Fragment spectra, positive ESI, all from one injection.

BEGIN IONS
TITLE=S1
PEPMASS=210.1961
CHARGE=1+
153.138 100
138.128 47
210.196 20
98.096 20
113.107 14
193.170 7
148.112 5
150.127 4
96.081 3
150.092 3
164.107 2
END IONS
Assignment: C12H24N3+; most likely C12H23N3 as [M+H]+. No structure assigned. Confidence 0.85. Retention 66.4 min.
Annotated peaks: 98.096 C6H12N+ (loss of C6H12N2) | 113.107 C6H13N2+ (loss of C6H11N) | 138.128 C9H16N+ (loss of C3H8N2) | 153.138 C9H17N2+ (loss of C3H7N) | 193.170 C12H21N2+ (loss of NH3) | 210.196 precursor

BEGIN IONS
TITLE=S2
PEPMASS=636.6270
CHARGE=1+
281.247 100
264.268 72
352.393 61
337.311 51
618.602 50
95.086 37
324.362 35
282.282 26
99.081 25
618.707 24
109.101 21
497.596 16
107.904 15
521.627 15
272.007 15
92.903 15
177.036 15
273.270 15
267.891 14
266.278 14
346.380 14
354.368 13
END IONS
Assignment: [M+H]+ of Cer 18:1;O2/23:0, C41H81NO3 (rule-based lipid annotation). Double-bond positions are not determined. Retention 65.1 min.
Annotated peaks: 95.086 C7H11+ | 99.081 C6H11O+ | 109.101 C8H13+ | 264.268 C18H34N+ | 281.247 C18H33O2+ | 324.362 C22H46N+ | 337.311 C22H41O2+ | 352.393 C24H50N+

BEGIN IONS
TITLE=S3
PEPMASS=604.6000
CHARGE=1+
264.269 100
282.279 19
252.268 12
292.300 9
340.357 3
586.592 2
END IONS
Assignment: Level 3: Cer 18:1;O2/22:0 | C40H79NO3 | [M+H-H2O]+. Double-bond positions are not determined. Retention 64.2 min.
Annotated peaks: 252.268 C17H34N+ | 264.269 C18H34N+ | 282.279 C18H36NO+ | 292.300 C20H38N+

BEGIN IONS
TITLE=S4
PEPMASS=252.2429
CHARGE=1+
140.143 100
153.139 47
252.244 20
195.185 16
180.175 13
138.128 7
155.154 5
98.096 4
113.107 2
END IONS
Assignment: C15H30N3+; most likely C15H29N3 as [M+H]+. No structure assigned. Confidence 0.98. Retention 64.7 min.
Annotated peaks: 138.128 C9H16N+ (loss of C6H14N2) | 140.143 C9H18N+ (loss of C6H12N2) | 153.139 C9H17N2+ (loss of C6H13N) | 155.154 C9H19N2+ (loss of C6H11N) | 180.175 C12H22N+ (loss of C3H8N2) | 195.185 C12H23N2+ (loss of C3H7N) | 252.244 precursor

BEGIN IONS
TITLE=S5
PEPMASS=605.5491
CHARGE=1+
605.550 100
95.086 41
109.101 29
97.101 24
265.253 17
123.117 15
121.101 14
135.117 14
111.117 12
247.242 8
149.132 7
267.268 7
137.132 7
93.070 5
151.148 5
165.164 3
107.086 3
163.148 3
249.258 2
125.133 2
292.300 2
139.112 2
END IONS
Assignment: C39H73O4+; most likely C39H74O5 as [M+H-H2O]+. No structure assigned. Likely class: Glycerolipids. Confidence 0.95. Retention 64.1 min.
Annotated peaks: 93.070 C7H9+ | 95.086 C7H11+ | 97.101 C7H13+ | 107.086 C8H11+ | 109.101 C8H13+ | 111.117 C8H15+ | 121.101 C9H13+ | 123.117 C9H15+ | 125.133 C9H17+ | 135.117 C10H15+ | 137.132 C10H17+ | 139.112 C9H15O+ | 149.132 C11H17+ | 151.148 C11H19+ | 163.148 C12H19+ | 165.164 C12H21+ | 247.242 C18H31+ | 249.258 C18H33+ | 265.253 C18H33O+ | 267.268 C18H35O+ | 605.550 precursor

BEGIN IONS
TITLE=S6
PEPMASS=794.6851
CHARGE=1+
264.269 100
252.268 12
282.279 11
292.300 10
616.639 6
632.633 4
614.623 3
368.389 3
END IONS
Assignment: C48H92NO7+; most likely C48H93NO8 as [M+H-H2O]+. No structure assigned. Confidence 0.98. Retention 64.0 min.
Annotated peaks: 252.268 C17H34N+ | 264.269 C18H34N+ | 282.279 C18H36NO+ | 292.300 C20H38N+ | 616.639 C42H82NO+ (loss of C6H10O6)

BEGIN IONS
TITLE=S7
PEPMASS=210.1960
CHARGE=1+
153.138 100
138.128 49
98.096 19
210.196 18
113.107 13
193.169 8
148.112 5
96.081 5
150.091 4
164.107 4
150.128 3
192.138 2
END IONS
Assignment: C12H24N3+; most likely C12H23N3 as [M+H]+. No structure assigned. Confidence 0.85. Retention 64.3 min.
Annotated peaks: 96.081 C6H10N+ (loss of C6H14N2) | 98.096 C6H12N+ (loss of C6H12N2) | 113.107 C6H13N2+ (loss of C6H11N) | 138.128 C9H16N+ (loss of C3H8N2) | 153.138 C9H17N2+ (loss of C3H7N) | 193.169 C12H21N2+ (loss of NH3) | 210.196 precursor

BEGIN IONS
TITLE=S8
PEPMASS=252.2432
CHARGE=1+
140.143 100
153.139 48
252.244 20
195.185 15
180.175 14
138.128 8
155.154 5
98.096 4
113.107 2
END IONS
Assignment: C15H30N3+; most likely C15H29N3 as [M+H]+. No structure assigned. Confidence 0.98. Retention 63.7 min.
Annotated peaks: 98.096 C6H12N+ (loss of C9H18N2) | 138.128 C9H16N+ (loss of C6H14N2) | 140.143 C9H18N+ (loss of C6H12N2) | 153.139 C9H17N2+ (loss of C6H13N) | 155.154 C9H19N2+ (loss of C6H11N) | 180.175 C12H22N+ (loss of C3H8N2) | 195.185 C12H23N2+ (loss of C3H7N) | 252.244 precursor

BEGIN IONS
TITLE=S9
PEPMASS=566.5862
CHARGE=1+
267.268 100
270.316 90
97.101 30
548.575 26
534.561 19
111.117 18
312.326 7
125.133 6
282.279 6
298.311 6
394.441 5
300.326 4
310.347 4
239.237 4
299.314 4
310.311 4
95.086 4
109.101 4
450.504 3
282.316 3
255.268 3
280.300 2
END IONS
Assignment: C37H76NO2+; most likely C37H75NO2 as [M+H]+. No structure assigned. Confidence 0.80. Retention 64.5 min.
Annotated peaks: 97.101 C7H13+ | 111.117 C8H15+ | 125.133 C9H17+ | 267.268 C18H35O+ | 270.316 C18H40N+ | 282.279 C18H36NO+ | 298.311 C19H40NO+ | 300.326 C19H42NO+ | 312.326 C20H42NO+ | 394.441 C27H56N+ (loss of C10H20O2) | 534.561 C36H72NO+ (loss of CH4O) | 548.575 C37H74NO+ (loss of H2O)

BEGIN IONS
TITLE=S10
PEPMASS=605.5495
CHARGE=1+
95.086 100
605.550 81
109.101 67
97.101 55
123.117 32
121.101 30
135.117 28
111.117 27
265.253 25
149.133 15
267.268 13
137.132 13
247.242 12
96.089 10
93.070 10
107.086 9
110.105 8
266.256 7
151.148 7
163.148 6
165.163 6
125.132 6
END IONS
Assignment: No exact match. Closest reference: DG 34:1 ([M+H-H2O]+ 577.5190), shifted by +28.0313 (+C2H4). Ion formula C39H73O4+. Treat the relationship as a lead only. Retention 64.0 min.
Annotated peaks: 93.070 C7H9+ | 95.086 C7H11+ | 97.101 C7H13+ | 107.086 C8H11+ | 109.101 C8H13+ | 111.117 C8H15+ | 121.101 C9H13+ | 123.117 C9H15+ | 125.132 C9H17+ | 135.117 C10H15+ | 137.132 C10H17+ | 149.133 C11H17+ | 151.148 C11H19+ | 163.148 C12H19+ | 165.163 C12H21+ | 247.242 C18H31+ | 265.253 C18H33O+ | 267.268 C18H35O+ | 605.550 precursor

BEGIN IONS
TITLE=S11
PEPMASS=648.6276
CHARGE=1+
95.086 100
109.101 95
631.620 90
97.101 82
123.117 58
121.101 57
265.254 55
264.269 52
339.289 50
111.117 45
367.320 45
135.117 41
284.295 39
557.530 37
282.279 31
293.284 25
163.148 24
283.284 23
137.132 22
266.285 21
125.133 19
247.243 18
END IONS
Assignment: Lipid: Cer 18:1;O2/24:1 (C42H81NO3, [M+H]+). Double-bond positions are not determined. Retention 64.2 min.
Annotated peaks: 95.086 C7H11+ | 97.101 C7H13+ | 109.101 C8H13+ | 111.117 C8H15+ | 121.101 C9H13+ | 123.117 C9H15+ | 125.133 C9H17+ | 135.117 C10H15+ | 137.132 C10H17+ | 163.148 C12H19+ | 247.243 C18H31+ | 264.269 C18H34N+ | 265.254 C18H33O+ | 266.285 C18H36N+ | 282.279 C18H36NO+ | 284.295 C18H38NO+ | 293.284 C20H37O+ | 339.289 C21H39O3+ | 367.320 C23H43O3+

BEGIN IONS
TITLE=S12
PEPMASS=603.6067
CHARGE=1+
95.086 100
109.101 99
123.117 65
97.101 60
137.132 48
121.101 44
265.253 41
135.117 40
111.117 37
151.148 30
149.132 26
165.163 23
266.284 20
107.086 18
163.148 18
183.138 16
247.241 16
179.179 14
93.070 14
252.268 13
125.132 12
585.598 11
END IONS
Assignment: The ion is best explained as C41H79O2+. Retention 65.9 min.
Annotated peaks: 93.070 C7H9+ | 95.086 C7H11+ | 97.101 C7H13+ | 107.086 C8H11+ | 109.101 C8H13+ | 111.117 C8H15+ | 121.101 C9H13+ | 123.117 C9H15+ | 125.132 C9H17+ | 135.117 C10H15+ | 137.132 C10H17+ | 149.132 C11H17+ | 151.148 C11H19+ | 163.148 C12H19+ | 165.163 C12H21+ | 179.179 C13H23+ | 183.138 C11H19O2+ | 247.241 C18H31+ | 265.253 C18H33O+ | 585.598 C41H77O+ (loss of H2O)

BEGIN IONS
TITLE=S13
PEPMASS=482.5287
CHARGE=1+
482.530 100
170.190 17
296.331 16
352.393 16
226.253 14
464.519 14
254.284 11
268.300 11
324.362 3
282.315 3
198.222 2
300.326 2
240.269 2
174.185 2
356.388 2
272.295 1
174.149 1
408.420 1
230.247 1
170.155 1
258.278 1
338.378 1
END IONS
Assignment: C32H68NO+; most likely C32H67NO as [M+H]+. No structure assigned. Likely class: Organonitrogen compounds. Confidence 0.95. Retention 63.7 min.
Annotated peaks: 170.190 C11H24N+ | 174.185 C10H24NO+ | 198.222 C13H28N+ | 226.253 C15H32N+ | 230.247 C14H32NO+ | 240.269 C16H34N+ | 254.284 C17H36N+ | 258.278 C16H36NO+ | 268.300 C18H38N+ | 272.295 C17H38NO+ | 282.315 C19H40N+ | 296.331 C20H42N+ (loss of C12H26O) | 300.326 C19H42NO+ (loss of C13H26) | 324.362 C22H46N+ (loss of C10H22O) | 338.378 C23H48N+ (loss of C9H20O) | 352.393 C24H50N+ (loss of C8H18O) | 356.388 C23H50NO+ (loss of C9H18) | 464.519 C32H66N+ (loss of H2O) | 482.530 precursor
Candidates for C32H67NO [M+H]+, with the chance of each: 0.07 CCCCCCCCCCCCCCCCCC[NH+]([O-])CCCCCCCCCCCCCC (in silico) | 0.06 N,N-dihexadecylhydroxylamine, CCCCCCCCCCCCCCCCN(O)CCCCCCCCCCCCCCCC | 0.87 something else

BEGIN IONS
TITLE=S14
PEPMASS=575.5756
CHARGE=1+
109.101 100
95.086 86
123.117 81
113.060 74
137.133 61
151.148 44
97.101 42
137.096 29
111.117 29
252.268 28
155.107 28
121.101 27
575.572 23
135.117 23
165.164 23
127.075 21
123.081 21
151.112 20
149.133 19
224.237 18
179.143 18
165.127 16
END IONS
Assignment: Tentative composition C39H75O2+. Confidence 0.56. Retention 64.6 min.
Annotated peaks: 95.086 C7H11+ | 97.101 C7H13+ | 109.101 C8H13+ | 111.117 C8H15+ | 113.060 C6H9O2+ | 121.101 C9H13+ | 123.081 C8H11O+ | 123.117 C9H15+ | 127.075 C7H11O2+ | 135.117 C10H15+ | 137.096 C9H13O+ | 137.133 C10H17+ | 149.133 C11H17+ | 151.112 C10H15O+ | 151.148 C11H19+ | 155.107 C9H15O2+ | 165.127 C11H17O+ | 165.164 C12H21+ | 179.143 C12H19O+ | 575.572 precursor

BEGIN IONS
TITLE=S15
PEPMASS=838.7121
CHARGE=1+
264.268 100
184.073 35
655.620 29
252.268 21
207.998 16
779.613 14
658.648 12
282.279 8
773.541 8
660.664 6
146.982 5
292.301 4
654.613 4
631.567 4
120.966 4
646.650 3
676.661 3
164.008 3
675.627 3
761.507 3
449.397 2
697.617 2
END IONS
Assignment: Lipid: HexCer 18:1;O2/26:1 (C50H95NO8, [M+H]+). Retention 65.4 min.
Annotated peaks: 252.268 C17H34N+ | 264.268 C18H34N+ | 282.279 C18H36NO+ | 292.301 C20H38N+ | 655.620 C41H83O5+ (loss of C9H13NO3) | 658.648 C44H84NO2+ (loss of C6H12O6) | 660.664 C44H86NO2+ (loss of C6H10O6)

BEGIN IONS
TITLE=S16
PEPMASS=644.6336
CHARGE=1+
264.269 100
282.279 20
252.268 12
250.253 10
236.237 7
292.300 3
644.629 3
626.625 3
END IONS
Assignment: Head-group and chain ions give ceramide: Cer 18:1;O2/25:1, C43H83NO3, [M+H-H2O]+. Double-bond positions are not determined. Retention 65.4 min.
Annotated peaks: 236.237 C16H30N+ | 250.253 C17H32N+ | 252.268 C17H34N+ | 264.269 C18H34N+ | 282.279 C18H36NO+ | 644.629 precursor

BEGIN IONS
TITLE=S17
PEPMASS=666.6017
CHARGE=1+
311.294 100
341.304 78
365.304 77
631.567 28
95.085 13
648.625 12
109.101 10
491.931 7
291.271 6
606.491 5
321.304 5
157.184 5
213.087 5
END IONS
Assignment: Level 3: DG 18:0_20:2 | C41H76O5 | [M+NH4]+. Retention 64.6 min.
Annotated peaks: 95.085 C7H11+ | 109.101 C8H13+ | 291.271 C20H35O+ | 311.294 C20H39O2+ | 341.304 C21H41O3+ | 365.304 C23H41O3+ | 631.567 C41H75O4+ (loss of H2O + NH3)

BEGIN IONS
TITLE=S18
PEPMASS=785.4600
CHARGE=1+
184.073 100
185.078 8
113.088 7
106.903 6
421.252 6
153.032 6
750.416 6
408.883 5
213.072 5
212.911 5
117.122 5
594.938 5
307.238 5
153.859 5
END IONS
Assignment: No confident match or formula. Retention 66.4 min.

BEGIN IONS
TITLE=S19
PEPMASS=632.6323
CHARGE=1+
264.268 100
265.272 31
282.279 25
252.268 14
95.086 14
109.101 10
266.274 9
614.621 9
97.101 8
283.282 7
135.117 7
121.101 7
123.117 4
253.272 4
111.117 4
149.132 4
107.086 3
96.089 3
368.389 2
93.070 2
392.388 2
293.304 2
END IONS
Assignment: Level 3: Cer 18:1;O2/24:0 | C42H83NO3 | [M+H-H2O]+. Double-bond positions are not determined. Retention 64.1 min.
Annotated peaks: 95.086 C7H11+ | 97.101 C7H13+ | 109.101 C8H13+ | 121.101 C9H13+ | 135.117 C10H15+ | 252.268 C17H34N+ | 264.268 C18H34N+ | 282.279 C18H36NO+ | 614.621 C42H80NO+ (loss of H2O)

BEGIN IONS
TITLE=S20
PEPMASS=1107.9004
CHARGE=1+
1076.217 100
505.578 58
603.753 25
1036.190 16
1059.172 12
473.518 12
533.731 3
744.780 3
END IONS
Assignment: No confident match or formula. Retention 66.1 min.

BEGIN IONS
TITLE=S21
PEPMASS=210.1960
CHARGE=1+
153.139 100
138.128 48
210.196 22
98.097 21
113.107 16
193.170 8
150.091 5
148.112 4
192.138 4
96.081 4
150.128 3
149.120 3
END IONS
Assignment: C12H24N3+; most likely C12H23N3 as [M+H]+. No structure assigned. Confidence 0.85. Retention 65.3 min.
Annotated peaks: 98.097 C6H12N+ (loss of C6H12N2) | 113.107 C6H13N2+ (loss of C6H11N) | 138.128 C9H16N+ (loss of C3H8N2) | 153.139 C9H17N2+ (loss of C3H7N) | 193.170 C12H21N2+ (loss of NH3) | 210.196 precursor

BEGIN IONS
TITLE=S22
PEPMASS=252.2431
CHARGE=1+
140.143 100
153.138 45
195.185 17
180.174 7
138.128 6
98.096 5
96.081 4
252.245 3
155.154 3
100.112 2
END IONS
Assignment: C15H30N3+; most likely C15H29N3 as [M+H]+. No structure assigned. Confidence 0.98. Retention 65.7 min.
Annotated peaks: 96.081 C6H10N+ (loss of C9H20N2) | 98.096 C6H12N+ (loss of C9H18N2) | 138.128 C9H16N+ (loss of C6H14N2) | 140.143 C9H18N+ (loss of C6H12N2) | 153.138 C9H17N2+ (loss of C6H13N) | 180.174 C12H22N+ (loss of C3H8N2) | 195.185 C12H23N2+ (loss of C3H7N) | 252.245 precursor

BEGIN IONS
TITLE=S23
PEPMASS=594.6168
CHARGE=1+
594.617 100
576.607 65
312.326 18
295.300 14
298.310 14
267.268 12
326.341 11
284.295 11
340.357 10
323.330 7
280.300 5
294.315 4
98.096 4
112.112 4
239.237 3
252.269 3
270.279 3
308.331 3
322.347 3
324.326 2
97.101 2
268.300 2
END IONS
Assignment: C39H80NO2+; most likely C39H79NO2 as [M+H]+. No structure assigned. Confidence 0.88. Retention 65.1 min.
Annotated peaks: 98.096 C6H12N+ | 112.112 C7H14N+ | 239.237 C16H31O+ | 252.269 C17H34N+ | 267.268 C18H35O+ | 270.279 C17H36NO+ | 280.300 C19H38N+ | 284.295 C18H38NO+ | 294.315 C20H40N+ | 295.300 C20H39O+ | 298.310 C19H40NO+ | 308.331 C21H42N+ | 312.326 C20H42NO+ | 323.330 C22H43O+ | 326.341 C21H44NO+ | 340.357 C22H46NO+ | 576.607 C39H78NO+ (loss of H2O) | 594.617 precursor

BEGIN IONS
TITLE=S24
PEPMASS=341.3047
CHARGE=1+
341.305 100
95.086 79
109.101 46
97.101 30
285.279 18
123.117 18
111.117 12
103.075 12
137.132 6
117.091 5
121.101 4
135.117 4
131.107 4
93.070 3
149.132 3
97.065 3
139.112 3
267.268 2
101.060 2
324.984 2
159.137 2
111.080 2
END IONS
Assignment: The ion is C21H41O3+. May be an in-source fragment. Confidence 1.00. Retention 65.6 min.
Annotated peaks: 95.086 C7H11+ | 97.101 C7H13+ | 103.075 C5H11O2+ | 109.101 C8H13+ | 111.117 C8H15+ | 117.091 C6H13O2+ | 121.101 C9H13+ | 123.117 C9H15+ | 131.107 C7H15O2+ | 135.117 C10H15+ | 137.132 C10H17+ | 285.279 C18H37O2+ (loss of C3H4O) | 341.305 precursor

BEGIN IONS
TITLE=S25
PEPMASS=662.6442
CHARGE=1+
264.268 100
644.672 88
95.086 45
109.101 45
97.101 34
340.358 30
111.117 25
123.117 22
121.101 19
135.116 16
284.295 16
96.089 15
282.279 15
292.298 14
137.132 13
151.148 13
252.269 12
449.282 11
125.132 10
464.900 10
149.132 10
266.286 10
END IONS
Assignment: Cer 18:1;O2/25:1, C43H83NO3, [M+H]+; ceramide by its class-specific fragments. Double-bond positions are not determined. Retention 65.1 min.
Annotated peaks: 95.086 C7H11+ | 97.101 C7H13+ | 109.101 C8H13+ | 111.117 C8H15+ | 121.101 C9H13+ | 123.117 C9H15+ | 125.132 C9H17+ | 135.116 C10H15+ | 137.132 C10H17+ | 149.132 C11H17+ | 151.148 C11H19+ | 252.269 C17H34N+ | 264.268 C18H34N+ | 266.286 C18H36N+ | 282.279 C18H36NO+ | 284.295 C18H38NO+ | 292.298 C20H38N+ | 340.358 C22H46NO+

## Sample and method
Species: Homo sapiens
MS platform: LTQ Orbitrap Velos
Time: 0 h
Material: primary human airway epithelial cells
Treatment: icMERS-CoV infection
Method: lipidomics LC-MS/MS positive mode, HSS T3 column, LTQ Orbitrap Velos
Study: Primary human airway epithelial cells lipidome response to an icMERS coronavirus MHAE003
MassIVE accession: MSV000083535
